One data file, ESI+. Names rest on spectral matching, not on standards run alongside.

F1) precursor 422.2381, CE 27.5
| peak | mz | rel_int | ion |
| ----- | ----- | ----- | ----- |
| 1 | 57.0707 | 53 | C4H9+ |
| 2 | 67.0550 | 29 | C5H7+ |
| 3 | 71.0862 | 81 | C5H11+ |
| 4 | 81.0704 | 42 | C6H9+ |
| 5 | 85.1016 | 42 | C6H13+ |
| 6 | 95.0131 | 100 | C5H3O2+ |
| 7 | 95.0859 | 52 | C7H11+ |
| 8 | 111.0443 | 21 | C6H7O2+ |
| 9 | 139.0388 | 44 | C7H7O3+ |
| 10 | 146.0600 | 17 |  |
| 11 | 149.0232 | 32 | C8H5O3+ |
| 12 | 155.0336 | 81 | C7H7O4+ |
| 13 | 155.1428 | 97 | C10H19O+ |
| 14 | 193.0493 | 44 | C10H9O4+ |
| 15 | 197.0442 | 56 | C9H9O5+ |
| 16 | 201.0392 | 96 | C8H9O6+ |
| 17 | 256.2629 | 22 | C16H34NO+ |
| 18 | 355.1743 | 26 | C18H27O7+ |
Call: Composition C19H36NO9+; not identified further. Confidence 0.99.

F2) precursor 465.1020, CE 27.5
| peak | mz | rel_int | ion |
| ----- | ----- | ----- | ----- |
| 1 | 73.0290 | 23 |  |
| 2 | 85.0288 | 4 | C4H5O2+ |
| 3 | 87.0446 | 1 |  |
| 4 | 117.0548 | 1 |  |
| 5 | 137.0228 | 3 | C7H5O3+ |
| 6 | 153.0179 | 3 | C7H5O4+ |
| 7 | 165.0173 | 1 |  |
| 8 | 201.0544 | 1 | C12H9O3+ |
| 9 | 229.0491 | 4 | C13H9O4+ |
| 10 | 257.0435 | 2 |  |
| 11 | 285.0395 | 1 |  |
| 12 | 303.0494 | 100 | C15H11O7+ |
| 13 | 304.0529 | 3 |  |
Call: Level 2: Hyperoside | C21H20O12 | [M+H]+ | Oc1ccc(-c2oc3cc(O)cc(O)c3c(=O)c2OC2OC(CO)C(O)C(O)C2O)cc1O Could also be Isoquercitroside (O=c1c(OC2OC(C(O)CO)C(O)C2O)c(-c2ccc(O)c(O)c2)oc2cc(O)cc(O)c12). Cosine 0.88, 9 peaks.

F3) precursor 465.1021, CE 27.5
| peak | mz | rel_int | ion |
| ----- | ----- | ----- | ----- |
| 1 | 61.0291 | 3 | C2H5O2+ |
| 2 | 69.0342 | 3 | C4H5O+ |
| 3 | 81.0340 | 2 | C5H5O+ |
| 4 | 85.0289 | 9 | C4H5O2+ |
| 5 | 91.0394 | 1 | C3H7O3+ |
| 6 | 97.0288 | 3 | C5H5O2+ |
| 7 | 109.0287 | 1 | C6H5O2+ |
| 8 | 127.0389 | 2 | C6H7O3+ |
| 9 | 137.0232 | 4 | C7H5O3+ |
| 10 | 145.0493 | 1 | C6H9O4+ |
| 11 | 153.0181 | 4 | C7H5O4+ |
| 12 | 165.0182 | 2 | C8H5O4+ |
| 13 | 201.0544 | 2 | C12H9O3+ |
| 14 | 229.0493 | 5 | C13H9O4+ |
| 15 | 257.0438 | 3 | C14H9O5+ |
| 16 | 285.0390 | 1 | C15H9O6+ |
| 17 | 303.0493 | 100 | C15H11O7+ |
| 18 | 304.0529 | 3 |  |
Call: Neutral formula C21H20O12 ([M+H]+); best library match Hyperoside, SMILES O=c1c(OC2OC(CO)C(O)C(O)C2O)c(-c2ccc(O)c(O)c2)oc2cc(O)cc(O)c12. The isomer Isoquercitroside (O=c1c(OC2OC(C(O)CO)C(O)C2O)c(-c2ccc(O)c(O)c2)oc2cc(O)cc(O)c12) fits about as well.

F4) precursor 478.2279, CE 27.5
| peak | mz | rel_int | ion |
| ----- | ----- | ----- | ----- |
| 1 | 69.0342 | 10 | C4H5O+ |
| 2 | 79.0548 | 23 | C6H7+ |
| 3 | 81.0341 | 15 | C5H5O+ |
| 4 | 81.0704 | 67 | C6H9+ |
| 5 | 85.0290 | 27 | C4H5O2+ |
| 6 | 87.0082 | 11 | C3H3O3+ |
| 7 | 91.0546 | 17 | C7H7+ |
| 8 | 93.0703 | 64 | C7H9+ |
| 9 | 97.0287 | 12 | C5H5O2+ |
| 10 | 105.0184 | 9 | C3H5O4+ |
| 11 | 107.0857 | 60 | C8H11+ |
| 12 | 109.0285 | 9 | C6H5O2+ |
| 13 | 127.0389 | 21 | C6H7O3+ |
| 14 | 135.1167 | 100 | C10H15+ |
| 15 | 145.0493 | 10 | C6H9O4+ |
| 16 | 153.1273 | 19 | C10H17O+ |
| 17 | 195.1378 | 75 | C12H19O2+ |
| 18 | 460.2770 | 11 |  |
Call: C21H36NO11+; most likely C21H32O11 as [M+NH4]+. No structure assigned. Confidence 0.97.

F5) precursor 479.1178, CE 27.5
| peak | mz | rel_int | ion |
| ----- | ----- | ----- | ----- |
| 1 | 73.0290 | 9 | C3H5O2+ |
| 2 | 85.0289 | 40 | C4H5O2+ |
| 3 | 87.0445 | 4 | C4H7O2+ |
| 4 | 99.0443 | 6 | C5H7O2+ |
| 5 | 127.0388 | 5 | C6H7O3+ |
| 6 | 137.0232 | 5 | C7H5O3+ |
| 7 | 153.0180 | 5 | C7H5O4+ |
| 8 | 173.1530 | 4 |  |
| 9 | 229.0489 | 5 | C13H9O4+ |
| 10 | 273.0385 | 5 |  |
| 11 | 274.0467 | 5 |  |
| 12 | 302.0417 | 20 | C15H10O7+• |
| 13 | 303.0494 | 100 | C15H11O7+ |
| 14 | 304.0522 | 5 |  |
| 15 | 317.0651 | 61 | C16H13O7+ |
| 16 | 343.0440 | 4 |  |
| 17 | 345.0605 | 8 | C17H13O8+ |
| 18 | 361.0547 | 6 | C17H13O9+ |
Call: Composition C22H23O12+; not identified further. Class: Flavonoids. Confidence 1.00.

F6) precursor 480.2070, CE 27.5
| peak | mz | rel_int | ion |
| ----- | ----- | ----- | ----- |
| 1 | 72.0450 | 25 | C3H6NO+ |
| 2 | 81.0339 | 17 | C5H5O+ |
| 3 | 85.0288 | 19 | C4H5O2+ |
| 4 | 90.0554 | 42 | C3H8NO2+ |
| 5 | 98.0240 | 16 | C4H4NO2+ |
| 6 | 99.0443 | 18 | C5H7O2+ |
| 7 | 109.0285 | 34 | C6H5O2+ |
| 8 | 116.0344 | 25 | C4H6NO3+ |
| 9 | 124.0757 | 27 | C7H10NO+ |
| 10 | 127.0389 | 19 | C6H7O3+ |
| 11 | 142.0860 | 23 | C7H12NO2+ |
| 12 | 184.0966 | 35 | C9H14NO3+ |
| 13 | 202.1070 | 100 | C9H16NO4+ |
| 14 | 220.1175 | 23 | C9H18NO5+ |
| 15 | 262.1279 | 19 | C11H20NO6+ |
| 16 | 328.1384 | 78 | C15H22NO7+ |
| 17 | 346.1491 | 25 | C15H24NO8+ |
| 18 | 364.1595 | 71 | C15H26NO9+ |
Call: Composition C20H34NO12+; not identified further. Confidence 0.95.

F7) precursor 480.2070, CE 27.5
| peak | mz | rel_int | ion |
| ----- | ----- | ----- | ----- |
| 1 | 72.0450 | 25 | C3H6NO+ |
| 2 | 81.0339 | 17 | C5H5O+ |
| 3 | 85.0288 | 19 | C4H5O2+ |
| 4 | 90.0554 | 42 | C3H8NO2+ |
| 5 | 98.0240 | 16 | C4H4NO2+ |
| 6 | 99.0443 | 18 | C5H7O2+ |
| 7 | 109.0285 | 34 | C6H5O2+ |
| 8 | 116.0344 | 25 | C4H6NO3+ |
| 9 | 124.0757 | 27 | C7H10NO+ |
| 10 | 127.0389 | 19 | C6H7O3+ |
| 11 | 142.0860 | 23 | C7H12NO2+ |
| 12 | 184.0966 | 35 | C9H14NO3+ |
| 13 | 202.1070 | 100 | C9H16NO4+ |
| 14 | 220.1175 | 23 | C9H18NO5+ |
| 15 | 262.1279 | 19 | C11H20NO6+ |
| 16 | 328.1384 | 78 | C15H22NO7+ |
| 17 | 346.1491 | 25 | C15H24NO8+ |
| 18 | 364.1595 | 71 | C15H26NO9+ |
Call: Composition C20H34NO12+; not identified further. Confidence 0.95.

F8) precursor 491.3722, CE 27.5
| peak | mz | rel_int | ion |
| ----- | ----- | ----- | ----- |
| 1 | 57.0343 | 17 | C3H5O+ |
| 2 | 57.0707 | 21 | C4H9+ |
| 3 | 67.0549 | 11 | C5H7+ |
| 4 | 69.0705 | 5 | C5H9+ |
| 5 | 71.0862 | 26 | C5H11+ |
| 6 | 79.0549 | 5 | C6H7+ |
| 7 | 81.0704 | 20 | C6H9+ |
| 8 | 83.0496 | 6 | C5H7O+ |
| 9 | 85.1017 | 14 | C6H13+ |
| 10 | 93.0700 | 4 | C7H9+ |
| 11 | 95.0859 | 19 | C7H11+ |
| 12 | 111.0442 | 4 | C6H7O2+ |
| 13 | 139.0751 | 14 | C8H11O2+ |
| 14 | 155.1428 | 22 | C10H19O+ |
| 15 | 199.1691 | 6 | C12H23O2+ |
| 16 | 237.1845 | 100 | C15H25O2+ |
| 17 | 293.2105 | 56 | C18H29O3+ |
| 18 | 337.2367 | 56 | C20H33O4+ |
Call: Composition C30H51O5+; not identified further. Confidence 0.97.

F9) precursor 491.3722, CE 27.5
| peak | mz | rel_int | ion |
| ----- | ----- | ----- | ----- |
| 1 | 57.0342 | 16 | C3H5O+ |
| 2 | 57.0706 | 22 | C4H9+ |
| 3 | 67.0549 | 15 | C5H7+ |
| 4 | 71.0862 | 24 | C5H11+ |
| 5 | 81.0704 | 21 | C6H9+ |
| 6 | 85.1017 | 13 | C6H13+ |
| 7 | 95.0859 | 20 | C7H11+ |
| 8 | 139.0751 | 7 | C8H11O2+ |
| 9 | 155.1426 | 12 | C10H19O+ |
| 10 | 165.0908 | 8 | C10H13O2+ |
| 11 | 237.1845 | 100 | C15H25O2+ |
| 12 | 293.2104 | 47 | C18H29O3+ |
| 13 | 301.2157 | 21 | C20H29O2+ |
| 14 | 319.2261 | 13 | C20H31O3+ |
| 15 | 337.2367 | 29 | C20H33O4+ |
| 16 | 399.3256 | 19 | C27H43O2+ |
| 17 | 473.3614 | 20 | C30H49O4+ |
| 18 | 491.3767 | 17 | precursor |
Call: Composition C30H51O5+; not identified further. Confidence 0.97.

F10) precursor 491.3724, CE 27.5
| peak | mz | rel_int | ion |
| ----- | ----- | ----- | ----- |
| 1 | 57.0343 | 9 | C3H5O+ |
| 2 | 57.0707 | 17 | C4H9+ |
| 3 | 67.0550 | 8 | C5H7+ |
| 4 | 69.0706 | 4 | C5H9+ |
| 5 | 71.0862 | 21 | C5H11+ |
| 6 | 81.0704 | 15 | C6H9+ |
| 7 | 85.1016 | 12 | C6H13+ |
| 8 | 95.0859 | 16 | C7H11+ |
| 9 | 155.1428 | 8 | C10H19O+ |
| 10 | 237.1846 | 4 |  |
| 11 | 245.1896 | 15 | C17H25O+ |
| 12 | 263.2004 | 6 | C17H27O2+ |
| 13 | 301.2157 | 19 | C20H29O2+ |
| 14 | 319.2265 | 9 | C20H31O3+ |
| 15 | 399.3252 | 54 | C27H43O2+ |
| 16 | 417.3361 | 4 | C27H45O3+ |
| 17 | 473.3619 | 100 | C30H49O4+ |
| 18 | 491.3720 | 26 | precursor |
Call: Composition C30H51O5+; not identified further. Confidence 0.97.

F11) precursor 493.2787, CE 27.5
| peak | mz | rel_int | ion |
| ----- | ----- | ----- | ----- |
| 1 | 55.0550 | 23 | C4H7+ |
| 2 | 67.0549 | 23 | C5H7+ |
| 3 | 79.0548 | 30 | C6H7+ |
| 4 | 81.0340 | 46 | C5H5O+ |
| 5 | 81.0704 | 29 | C6H9+ |
| 6 | 83.0496 | 18 | C5H7O+ |
| 7 | 83.0860 | 21 | C6H11+ |
| 8 | 85.0289 | 23 | C4H5O2+ |
| 9 | 91.0546 | 27 | C7H7+ |
| 10 | 93.0703 | 29 | C7H9+ |
| 11 | 95.0495 | 21 | C6H7O+ |
| 12 | 105.0701 | 18 | C8H9+ |
| 13 | 119.0855 | 19 | C9H11+ |
| 14 | 145.1010 | 13 | C11H13+ |
| 15 | 163.1116 | 21 | C11H15O+ |
| 16 | 193.1220 | 38 | C12H17O2+ |
| 17 | 211.1326 | 51 | C12H19O3+ |
| 18 | 493.2789 | 100 | precursor |
Call: Ion formula probably C27H41O8+. Confidence 0.81.

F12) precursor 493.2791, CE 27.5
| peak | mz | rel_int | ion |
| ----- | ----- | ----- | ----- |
| 1 | 55.0550 | 22 | C4H7+ |
| 2 | 67.0549 | 25 | C5H7+ |
| 3 | 79.0548 | 35 | C6H7+ |
| 4 | 81.0340 | 47 | C5H5O+ |
| 5 | 81.0704 | 31 | C6H9+ |
| 6 | 83.0496 | 18 | C5H7O+ |
| 7 | 83.0860 | 21 | C6H11+ |
| 8 | 85.0288 | 23 | C4H5O2+ |
| 9 | 91.0546 | 29 | C7H7+ |
| 10 | 93.0703 | 30 | C7H9+ |
| 11 | 95.0495 | 25 | C6H7O+ |
| 12 | 105.0701 | 21 | C8H9+ |
| 13 | 107.0857 | 17 | C8H11+ |
| 14 | 119.0856 | 17 | C9H11+ |
| 15 | 163.1115 | 24 | C11H15O+ |
| 16 | 193.1221 | 41 | C12H17O2+ |
| 17 | 211.1325 | 44 | C12H19O3+ |
| 18 | 493.2784 | 100 | precursor |
Call: Ion formula probably C27H41O8+. Confidence 0.81.

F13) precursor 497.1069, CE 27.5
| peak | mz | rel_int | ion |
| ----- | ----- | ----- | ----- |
| 1 | 67.0549 | 2 |  |
| 2 | 95.0496 | 4 |  |
| 3 | 165.0697 | 9 | C13H9+ |
| 4 | 193.0646 | 10 | C14H9O+ |
| 5 | 205.0641 | 2 |  |
| 6 | 211.0749 | 3 |  |
| 7 | 221.0594 | 38 | C15H9O2+ |
| 8 | 239.0699 | 7 | C15H11O3+ |
| 9 | 249.0543 | 43 | C16H9O3+ |
| 10 | 259.0382 | 2 |  |
| 11 | 267.0647 | 9 | C16H11O4+ |
| 12 | 277.0491 | 18 | C17H9O4+ |
| 13 | 279.0650 | 5 | C17H11O4+ |
| 14 | 295.0597 | 75 | C17H11O5+ |
| 15 | 305.0441 | 5 |  |
| 16 | 307.0599 | 2 |  |
| 17 | 323.0544 | 100 | C18H11O6+ |
| 18 | 497.1072 | 24 | precursor |
Call: Composition C25H21O11+; not identified further. Confidence 0.97.

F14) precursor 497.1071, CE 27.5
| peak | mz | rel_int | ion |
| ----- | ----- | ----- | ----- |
| 1 | 86.0605 | 17 |  |
| 2 | 95.0495 | 4 |  |
| 3 | 139.0388 | 5 | C7H7O3+ |
| 4 | 165.0697 | 9 | C13H9+ |
| 5 | 193.0645 | 11 | C14H9O+ |
| 6 | 203.0332 | 7 | C11H7O4+ |
| 7 | 221.0593 | 37 | C15H9O2+ |
| 8 | 239.0699 | 9 | C15H11O3+ |
| 9 | 249.0543 | 42 | C16H9O3+ |
| 10 | 267.0648 | 9 | C16H11O4+ |
| 11 | 277.0490 | 19 | C17H9O4+ |
| 12 | 279.0647 | 5 | C17H11O4+ |
| 13 | 295.0594 | 71 | C17H11O5+ |
| 14 | 305.0439 | 4 |  |
| 15 | 317.2067 | 10 |  |
| 16 | 323.0544 | 100 | C18H11O6+ |
| 17 | 335.2170 | 8 |  |
| 18 | 497.1071 | 25 | precursor |
Call: Composition C25H21O11+; not identified further. Confidence 0.97.

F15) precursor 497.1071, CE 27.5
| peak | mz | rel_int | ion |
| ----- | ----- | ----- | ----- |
| 1 | 70.0146 | 2 |  |
| 2 | 121.0288 | 3 |  |
| 3 | 163.0390 | 2 |  |
| 4 | 165.0696 | 9 | C13H9+ |
| 5 | 173.1326 | 2 |  |
| 6 | 175.1480 | 2 |  |
| 7 | 193.0646 | 9 | C14H9O+ |
| 8 | 205.0646 | 2 |  |
| 9 | 211.0751 | 2 |  |
| 10 | 221.0592 | 26 | C15H9O2+ |
| 11 | 239.0693 | 7 |  |
| 12 | 249.0542 | 33 | C16H9O3+ |
| 13 | 267.0648 | 8 | C16H11O4+ |
| 14 | 277.0493 | 19 | C17H9O4+ |
| 15 | 279.0656 | 4 | C17H11O4+ |
| 16 | 295.0596 | 46 | C17H11O5+ |
| 17 | 305.0443 | 5 |  |
| 18 | 323.0544 | 100 | C18H11O6+ |
Call: Composition C25H21O11+; not identified further. Confidence 0.97.

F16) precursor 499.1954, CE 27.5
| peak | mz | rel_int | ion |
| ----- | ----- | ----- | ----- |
| 1 | 57.0706 | 7 | C4H9+ |
| 2 | 71.0862 | 7 | C5H11+ |
| 3 | 81.0705 | 7 | C6H9+ |
| 4 | 95.0858 | 6 | C7H11+ |
| 5 | 153.0180 | 37 | C7H5O4+ |
| 6 | 253.0493 | 12 | C15H9O4+ |
| 7 | 265.0493 | 6 | C16H9O4+ |
| 8 | 281.0439 | 42 | C16H9O5+ |
| 9 | 285.0388 | 7 | C15H9O6+ |
| 10 | 298.0467 | 8 |  |
| 11 | 299.0543 | 8 | C16H11O6+ |
| 12 | 309.0388 | 12 | C17H9O6+ |
| 13 | 311.0542 | 39 | C17H11O6+ |
| 14 | 327.0492 | 100 | C17H11O7+ |
| 15 | 345.0597 | 8 | C17H13O8+ |
| 16 | 453.1905 | 13 | C26H29O7+ |
| 17 | 463.1759 | 7 | C27H27O7+ |
| 18 | 481.1848 | 54 | C27H29O8+ |
Call: Composition C27H31O9+; not identified further. Confidence 1.00.

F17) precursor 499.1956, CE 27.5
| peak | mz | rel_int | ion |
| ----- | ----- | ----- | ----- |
| 1 | 57.0707 | 6 | C4H9+ |
| 2 | 67.0548 | 3 |  |
| 3 | 71.0862 | 7 | C5H11+ |
| 4 | 81.0704 | 6 | C6H9+ |
| 5 | 85.1016 | 4 | C6H13+ |
| 6 | 95.0859 | 7 | C7H11+ |
| 7 | 153.0180 | 14 | C7H5O4+ |
| 8 | 253.0491 | 6 | C15H9O4+ |
| 9 | 281.0440 | 13 | C16H9O5+ |
| 10 | 298.0468 | 7 |  |
| 11 | 299.0547 | 7 | C16H11O6+ |
| 12 | 309.0388 | 4 |  |
| 13 | 311.0544 | 6 | C17H11O6+ |
| 14 | 327.0494 | 100 | C17H11O7+ |
| 15 | 345.0605 | 3 |  |
| 16 | 453.1904 | 4 |  |
| 17 | 463.1735 | 3 |  |
| 18 | 481.1852 | 41 | C27H29O8+ |
Call: Composition C27H31O9+; not identified further. Confidence 1.00.

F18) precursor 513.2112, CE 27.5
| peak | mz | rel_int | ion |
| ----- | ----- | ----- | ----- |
| 1 | 57.0701 | 10 | C4H9+ |
| 2 | 67.0549 | 5 | C5H7+ |
| 3 | 71.0862 | 4 | C5H11+ |
| 4 | 81.0704 | 5 | C6H9+ |
| 5 | 85.1017 | 3 |  |
| 6 | 95.0859 | 9 | C7H11+ |
| 7 | 153.0180 | 18 | C7H5O4+ |
| 8 | 253.0495 | 8 | C15H9O4+ |
| 9 | 281.0440 | 14 | C16H9O5+ |
| 10 | 298.0464 | 9 |  |
| 11 | 299.0549 | 7 | C16H11O6+ |
| 12 | 309.0388 | 3 |  |
| 13 | 311.0542 | 7 | C17H11O6+ |
| 14 | 327.0494 | 100 | C17H11O7+ |
| 15 | 345.0605 | 4 |  |
| 16 | 467.2067 | 5 | C27H31O7+ |
| 17 | 477.1899 | 3 |  |
| 18 | 495.2013 | 49 | C28H31O8+ |
Call: Composition C28H33O9+; not identified further. Confidence 0.99.

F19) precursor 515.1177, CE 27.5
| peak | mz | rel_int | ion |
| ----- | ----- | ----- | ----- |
| 1 | 69.0342 | 4 | C4H5O+ |
| 2 | 85.0289 | 8 | C4H5O2+ |
| 3 | 146.0597 | 4 |  |
| 4 | 163.0387 | 7 | C9H7O3+ |
| 5 | 165.0696 | 6 | C13H9+ |
| 6 | 173.1324 | 5 | C13H17+ |
| 7 | 191.1428 | 14 |  |
| 8 | 193.0644 | 7 | C14H9O+ |
| 9 | 221.0593 | 22 | C15H9O2+ |
| 10 | 239.0696 | 6 | C15H11O3+ |
| 11 | 249.0544 | 30 | C16H9O3+ |
| 12 | 267.0648 | 7 | C16H11O4+ |
| 13 | 277.0490 | 19 | C17H9O4+ |
| 14 | 279.0645 | 5 | C17H11O4+ |
| 15 | 295.0596 | 45 | C17H11O5+ |
| 16 | 305.0438 | 5 |  |
| 17 | 323.0544 | 100 | C18H11O6+ |
| 18 | 497.1068 | 7 | C25H21O11+ |
Call: Composition C25H23O12+; not identified further. Confidence 1.00.

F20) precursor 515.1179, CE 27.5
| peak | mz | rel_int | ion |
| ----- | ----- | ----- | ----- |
| 1 | 111.0441 | 3 |  |
| 2 | 121.0283 | 4 |  |
| 3 | 123.0441 | 4 |  |
| 4 | 163.0389 | 9 | C9H7O3+ |
| 5 | 165.0695 | 5 | C13H9+ |
| 6 | 173.0232 | 5 |  |
| 7 | 187.0389 | 3 |  |
| 8 | 193.0645 | 7 | C14H9O+ |
| 9 | 205.0648 | 3 |  |
| 10 | 221.0592 | 24 | C15H9O2+ |
| 11 | 239.0695 | 7 |  |
| 12 | 249.0543 | 28 | C16H9O3+ |
| 13 | 267.0645 | 7 | C16H11O4+ |
| 14 | 277.0492 | 15 | C17H9O4+ |
| 15 | 279.0640 | 4 |  |
| 16 | 295.0596 | 50 | C17H11O5+ |
| 17 | 323.0544 | 100 | C18H11O6+ |
| 18 | 341.0651 | 7 | C18H13O7+ |
Call: Composition C25H23O12+; not identified further. Confidence 1.00.

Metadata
Organism listed for the study: Houttuynia cordata
Instrument: Q Exactive
Project: Reference metabolome of Houttuynia cordata, several tissues, redundant spectra removed
